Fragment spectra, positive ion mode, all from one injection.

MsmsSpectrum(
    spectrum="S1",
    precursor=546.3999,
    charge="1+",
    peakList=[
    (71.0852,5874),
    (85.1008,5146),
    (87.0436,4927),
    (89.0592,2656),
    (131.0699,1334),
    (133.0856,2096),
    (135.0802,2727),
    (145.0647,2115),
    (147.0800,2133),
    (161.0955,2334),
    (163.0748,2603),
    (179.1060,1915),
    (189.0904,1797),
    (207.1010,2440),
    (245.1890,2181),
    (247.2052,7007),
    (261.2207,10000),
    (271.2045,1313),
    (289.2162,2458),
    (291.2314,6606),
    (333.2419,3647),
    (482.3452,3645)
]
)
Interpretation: Composition C29H56NO8+; not identified further. Class: Phenol ethers. Confidence 0.97. RT = 10.4 min.
Peak assignments: 71.0852: C5H11+; 85.1008: C6H13+; 87.0436: C4H7O2+; 131.0699: C6H11O3+; 135.0802: C9H11O+; 145.0647: C10H9O+; 147.0800: C10H11O+; 161.0955: C11H13O+; 163.0748: C10H11O2+; 179.1060: C11H15O2+; 189.0904: C12H13O2+; 207.1010: C12H15O3+; 245.1890: C17H25O+; 247.2052: C17H27O+; 261.2207: C18H29O+; 271.2045: C19H27O+; 289.2162: C19H29O2+; 291.2314: C19H31O2+; 482.3452: C27H48NO6+ loss of C2H8O2

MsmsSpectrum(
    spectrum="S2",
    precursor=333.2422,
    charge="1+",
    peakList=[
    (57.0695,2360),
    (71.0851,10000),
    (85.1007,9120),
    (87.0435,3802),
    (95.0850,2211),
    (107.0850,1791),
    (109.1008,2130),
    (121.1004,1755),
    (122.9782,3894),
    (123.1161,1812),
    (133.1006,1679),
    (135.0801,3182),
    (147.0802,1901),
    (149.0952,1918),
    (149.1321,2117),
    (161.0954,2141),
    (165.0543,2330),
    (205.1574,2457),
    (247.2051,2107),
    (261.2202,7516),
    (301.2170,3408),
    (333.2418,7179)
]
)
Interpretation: Composition C21H33O3+; not identified further. Confidence 0.98. RT = 10.5 min.
Peak assignments: 57.0695: C4H9+; 71.0851: C5H11+; 85.1007: C6H13+; 87.0435: C4H7O2+; 95.0850: C7H11+; 107.0850: C8H11+; 109.1008: C8H13+; 121.1004: C9H13+; 123.1161: C9H15+; 133.1006: C10H13+; 135.0801: C9H11O+; 147.0802: C10H11O+; 149.0952: C10H13O+; 149.1321: C11H17+; 161.0954: C11H13O+; 165.0543: C9H9O3+; 205.1574: C14H21O+; 247.2051: C17H27O+ loss of C4H6O2; 261.2202: C18H29O+ loss of C3H4O2; 333.2418: precursor

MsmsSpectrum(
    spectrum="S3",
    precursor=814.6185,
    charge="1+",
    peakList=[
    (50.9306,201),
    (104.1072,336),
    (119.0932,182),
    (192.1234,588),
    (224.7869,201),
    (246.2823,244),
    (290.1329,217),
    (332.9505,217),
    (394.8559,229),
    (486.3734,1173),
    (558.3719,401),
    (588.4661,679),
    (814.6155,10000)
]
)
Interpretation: Unassigned. RT = 12.7 min

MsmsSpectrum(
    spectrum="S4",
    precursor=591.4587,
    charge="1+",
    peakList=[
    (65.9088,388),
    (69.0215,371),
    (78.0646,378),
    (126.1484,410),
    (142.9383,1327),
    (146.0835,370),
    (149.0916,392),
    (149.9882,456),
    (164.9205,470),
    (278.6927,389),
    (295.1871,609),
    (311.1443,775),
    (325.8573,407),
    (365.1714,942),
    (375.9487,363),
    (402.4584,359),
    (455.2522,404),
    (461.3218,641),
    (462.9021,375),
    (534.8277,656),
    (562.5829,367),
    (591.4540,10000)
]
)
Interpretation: No annotation. RT = 12.9 min

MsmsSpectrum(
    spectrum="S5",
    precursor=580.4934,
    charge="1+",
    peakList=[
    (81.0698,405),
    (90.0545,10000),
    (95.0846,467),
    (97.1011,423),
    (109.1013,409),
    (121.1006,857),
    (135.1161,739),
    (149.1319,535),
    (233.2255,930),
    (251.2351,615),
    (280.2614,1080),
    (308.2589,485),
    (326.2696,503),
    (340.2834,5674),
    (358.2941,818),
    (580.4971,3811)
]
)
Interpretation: Likely formula C35H65NO5 ([M+H]+, ion C35H66NO5+). Class: Carboxylic acids and derivatives. Confidence 0.98. RT = 13.5 min.
Chance of each structure for C35H65NO5 [M+H]+: 0.46 COC(=O)CNC(=O)CC(CCCCCCCCCCCC(C)C)OC(=O)CCC=CCCCCCCCC(C)C; 0.54 not listed
Peak assignments: 81.0698: C6H9+; 90.0545: C3H8NO2+; 95.0846: C7H11+; 97.1011: C7H13+; 109.1013: C8H13+; 121.1006: C9H13+; 135.1161: C10H15+; 149.1319: C11H17+; 233.2255: C17H29+; 340.2834: C20H38NO3+; 358.2941: C20H40NO4+; 580.4971: precursor

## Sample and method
Source given for the study: environmental samples
Mass spectrometer: LTQ Orbitrap Elite
Extract: PPL solid-phase extraction
Material: seawater or river water
Latitude and longitude as deposited: 32.58 N, 117.13 W
Method: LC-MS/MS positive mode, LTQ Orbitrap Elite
Site: Imperial Beach
Setting: surf zone
Project: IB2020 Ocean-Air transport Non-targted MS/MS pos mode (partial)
